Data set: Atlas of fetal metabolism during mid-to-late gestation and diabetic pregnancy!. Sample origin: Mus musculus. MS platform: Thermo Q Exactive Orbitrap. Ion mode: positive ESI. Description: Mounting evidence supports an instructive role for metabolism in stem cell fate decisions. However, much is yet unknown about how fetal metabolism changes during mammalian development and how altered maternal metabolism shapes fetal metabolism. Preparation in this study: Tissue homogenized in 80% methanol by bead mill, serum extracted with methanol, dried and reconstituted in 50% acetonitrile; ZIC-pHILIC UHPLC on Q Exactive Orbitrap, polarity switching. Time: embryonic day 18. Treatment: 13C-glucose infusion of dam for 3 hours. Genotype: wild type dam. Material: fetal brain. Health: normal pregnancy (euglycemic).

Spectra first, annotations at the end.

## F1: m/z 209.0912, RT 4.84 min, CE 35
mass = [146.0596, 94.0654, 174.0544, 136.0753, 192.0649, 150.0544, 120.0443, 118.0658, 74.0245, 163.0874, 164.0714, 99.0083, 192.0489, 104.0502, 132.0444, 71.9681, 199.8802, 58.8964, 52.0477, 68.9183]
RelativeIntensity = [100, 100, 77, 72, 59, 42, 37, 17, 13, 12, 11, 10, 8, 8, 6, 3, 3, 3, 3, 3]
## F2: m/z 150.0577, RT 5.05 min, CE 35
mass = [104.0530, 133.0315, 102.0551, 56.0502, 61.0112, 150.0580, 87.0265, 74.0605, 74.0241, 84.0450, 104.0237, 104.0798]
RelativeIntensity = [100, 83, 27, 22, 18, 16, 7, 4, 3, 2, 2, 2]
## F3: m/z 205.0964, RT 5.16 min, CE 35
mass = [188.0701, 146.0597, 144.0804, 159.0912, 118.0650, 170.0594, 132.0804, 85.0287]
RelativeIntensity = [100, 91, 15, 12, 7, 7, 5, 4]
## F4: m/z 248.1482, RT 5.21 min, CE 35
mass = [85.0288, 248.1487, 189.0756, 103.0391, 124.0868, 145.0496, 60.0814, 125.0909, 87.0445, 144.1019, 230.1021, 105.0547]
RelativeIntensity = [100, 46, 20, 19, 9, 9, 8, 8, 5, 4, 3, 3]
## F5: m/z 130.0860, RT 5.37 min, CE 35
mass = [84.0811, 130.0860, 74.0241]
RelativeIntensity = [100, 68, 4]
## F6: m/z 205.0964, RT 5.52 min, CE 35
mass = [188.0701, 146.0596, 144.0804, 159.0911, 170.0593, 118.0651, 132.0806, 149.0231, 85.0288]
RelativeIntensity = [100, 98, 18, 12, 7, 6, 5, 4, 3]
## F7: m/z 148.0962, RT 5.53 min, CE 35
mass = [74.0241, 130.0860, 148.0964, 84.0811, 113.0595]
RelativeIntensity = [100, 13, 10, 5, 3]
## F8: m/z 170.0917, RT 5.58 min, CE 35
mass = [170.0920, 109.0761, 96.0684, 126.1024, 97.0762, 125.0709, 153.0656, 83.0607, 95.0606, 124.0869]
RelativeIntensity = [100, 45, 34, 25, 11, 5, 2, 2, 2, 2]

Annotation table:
F1 (209.0912): Kynurenine, C10H12N2O3, [M+H]+, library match (level 2). SMILES Nc1ccccc1C(=O)CC(N)C(=O)O.
Peaks:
74.0245 C2H4NO2+
94.0654 C6H8N+
99.0083 C4H3O3+
104.0502 C7H6N+
118.0658 C8H8N+
120.0443 C7H6NO+
132.0444 C8H6NO+
136.0753 C8H10NO+
146.0596 C9H8NO+
150.0544 C8H8NO2+
163.0874 C9H11N2O+
164.0714 C9H10NO2+
174.0544 C10H8NO2+
192.0649 C10H10NO3+
F2 (150.0577): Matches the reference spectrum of Methionine. Formula C5H11NO2S, ion [M+H]+, structure CSCCC(N)C(=O)O.
Peaks:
56.0502 C3H6N+
61.0112 C2H5S+
74.0241 C2H4NO2+
74.0605 C3H8NO+
84.0450 C4H6NO+
87.0265 C4H7S+
102.0551 C4H8NO2+
104.0530 C4H10NS+
133.0315 C5H9O2S+
150.0580 C5H12NO2S+ (precursor)
F3 (205.0964): Putatively Tryptophan (C11H12N2O2, [M+H]+): NC(Cc1c[nH]c2ccccc12)C(=O)O The spectrum does not separate it from O=C(O)CNCc1c[nH]c2ccccc12.
Peaks:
118.0650 C8H8N+
132.0804 C9H10N+
144.0804 C10H10N+
146.0597 C9H8NO+
159.0912 C10H11N2+
170.0594 C11H8NO+
188.0701 C11H10NO2+
F4 (248.1482): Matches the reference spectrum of CAR 4:0;O: C11H21NO5, ion [M+H]+. The places of the oxygens and of any double bond are not determined.
Peaks:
60.0814 C3H10N+
85.0288 C4H5O2+
103.0391 C4H7O3+
144.1019 C7H14NO2+
189.0756 C8H13O5+
248.1487 C11H22NO5+ (precursor)
F5 (130.0860): The ion is C6H12NO2+.
Peaks:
84.0811 C5H10N+
130.0860 C6H12NO2+ (precursor)
F6 (205.0964): Tryptophan, C11H12N2O2, [M+H]+, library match (level 2). SMILES NC(Cc1c[nH]c2ccccc12)C(=O)O Alternative with the same formula: O=C(O)CNCc1c[nH]c2ccccc12.
Peaks:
118.0651 C8H8N+
132.0806 C9H10N+
144.0804 C10H10N+
146.0596 C9H8NO+
159.0911 C10H11N2+
170.0593 C11H8NO+
188.0701 C11H10NO2+
F7 (148.0962): Level 3: C6H13NO3 | [M+H]+ | Hydroxyisoleucine or isomer | CC(O)C(C)C(N)C(=O)O.
Peaks:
74.0241 C2H4NO2+
84.0811 C5H10N+
113.0595 C6H9O2+
130.0860 C6H12NO2+
148.0964 C6H14NO3+ (precursor)
F8 (170.0917): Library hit: 3-methylhistidine; C7H11N3O2; [M+H]+; Cn1cncc1CC(N)C(=O)O. Ambiguous: 1-Methyl-L-histidine (Cn1cnc(CC(N)C(=O)O)c1) fits too.
Peaks:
83.0607 C4H7N2+
95.0606 C5H7N2+
97.0762 C5H9N2+
109.0761 C6H9N2+
124.0869 C6H10N3+
125.0709 C6H9N2O+
126.1024 C6H12N3+
153.0656 C7H9N2O2+
170.0920 C7H12N3O2+ (precursor)
